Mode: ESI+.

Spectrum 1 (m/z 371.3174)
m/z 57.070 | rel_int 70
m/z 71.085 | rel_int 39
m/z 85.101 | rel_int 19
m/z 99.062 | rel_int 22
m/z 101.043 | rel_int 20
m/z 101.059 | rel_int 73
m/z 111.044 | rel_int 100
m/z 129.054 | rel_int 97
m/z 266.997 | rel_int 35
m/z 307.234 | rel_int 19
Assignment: Ion formula C22H43O4+; adduct and structure open. Retention time: 1008 s.
Assigned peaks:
- 129.054: C6H9O3+
- 111.044: C6H7O2+
- 101.059: C5H9O2+
- 85.101: C6H13+
- 71.085: C5H11+
- 57.070: C4H9+

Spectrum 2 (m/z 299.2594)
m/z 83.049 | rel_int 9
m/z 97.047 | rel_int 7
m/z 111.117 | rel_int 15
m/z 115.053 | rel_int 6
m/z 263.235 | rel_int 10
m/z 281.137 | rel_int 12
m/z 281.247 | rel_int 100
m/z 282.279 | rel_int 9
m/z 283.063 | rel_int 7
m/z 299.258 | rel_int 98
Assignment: Likely formula C18H34O3 ([M+H]+, ion C18H35O3+). Retention time: 1021 s.
Assigned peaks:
- 299.258: C18H35O3+ (precursor)
- 281.247: C18H33O2+
- 111.117: C8H15+
- 83.049: C5H7O+
Ranked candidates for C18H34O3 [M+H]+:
- 12-Oxooctadecanoic acid, CCCCCCC(=O)CCCCCCCCCCC(=O)O, p=0.10
- 10-Oxooctadecanoic acid, CCCCCCCCC(=O)CCCCCCCCC(=O)O, p=0.07
- 4-Oxooctadecanoic acid, CCCCCCCCCCCCCCC(=O)CCC(=O)O, p=0.05
- 11-Oxooctadecanoic acid, CCCCCCCC(=O)CCCCCCCCCC(=O)O, p=0.03
- not listed, p=0.75

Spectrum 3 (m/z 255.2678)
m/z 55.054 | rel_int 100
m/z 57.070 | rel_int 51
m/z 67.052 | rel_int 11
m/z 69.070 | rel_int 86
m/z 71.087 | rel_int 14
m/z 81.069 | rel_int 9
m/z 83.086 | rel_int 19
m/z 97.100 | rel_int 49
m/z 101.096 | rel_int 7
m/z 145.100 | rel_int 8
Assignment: Ion formula C17H35O+; adduct and structure open. Retention time: 1021 s.
Assigned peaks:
- 101.096: C6H13O+
- 83.086: C6H11+
- 81.069: C6H9+
- 69.070: C5H9+
- 57.070: C4H9+
- 55.054: C4H7+

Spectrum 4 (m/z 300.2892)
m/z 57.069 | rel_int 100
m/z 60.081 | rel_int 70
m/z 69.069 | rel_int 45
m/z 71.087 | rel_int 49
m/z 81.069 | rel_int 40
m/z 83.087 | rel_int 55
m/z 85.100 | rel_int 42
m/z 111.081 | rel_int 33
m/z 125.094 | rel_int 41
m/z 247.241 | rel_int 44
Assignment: Ion formula C18H38NO2+; adduct and structure open. Retention time: 1034 s.
Assigned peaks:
- 247.241: C18H31+
- 111.081: C7H11O+
- 81.069: C6H9+
- 69.069: C5H9+
- 60.081: C3H10N+
- 57.069: C4H9+
Ranked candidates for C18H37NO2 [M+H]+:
- 6-hydroxyoctadecanamide, CCCCCCCCCCCCC(O)CCCCC(N)=O, p=0.05
- 7-hydroxyoctadecanamide, CCCCCCCCCCCC(O)CCCCCC(N)=O, p=0.04
- 3-hydroxyoctadecanamide, CCCCCCCCCCCCCCCC(O)CC(N)=O (in silico), p=0.04
- 4-hydroxyoctadecanamide, CCCCCCCCCCCCCCC(O)CCC(N)=O, p=0.03
- not listed, p=0.84

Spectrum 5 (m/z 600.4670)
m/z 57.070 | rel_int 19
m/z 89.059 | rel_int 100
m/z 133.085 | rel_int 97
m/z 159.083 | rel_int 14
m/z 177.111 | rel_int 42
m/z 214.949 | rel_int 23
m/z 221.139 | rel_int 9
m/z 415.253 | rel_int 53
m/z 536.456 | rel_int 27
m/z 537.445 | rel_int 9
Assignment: Ion formula C30H66NO10+; adduct and structure open. Likely class: Organooxygen compounds. Retention time: 1038 s.
Assigned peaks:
- 536.456: C29H62NO7+
- 415.253: C18H39O10+
- 221.139: C10H21O5+
- 133.085: C6H13O3+
- 89.059: C4H9O2+
- 57.070: C4H9+

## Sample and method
Instrument: 6545 Q-TOF LC/MS
Study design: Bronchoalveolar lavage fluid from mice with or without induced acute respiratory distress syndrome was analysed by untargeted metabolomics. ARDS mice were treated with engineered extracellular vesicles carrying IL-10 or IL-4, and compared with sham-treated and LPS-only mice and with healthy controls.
Run type: blank
Project: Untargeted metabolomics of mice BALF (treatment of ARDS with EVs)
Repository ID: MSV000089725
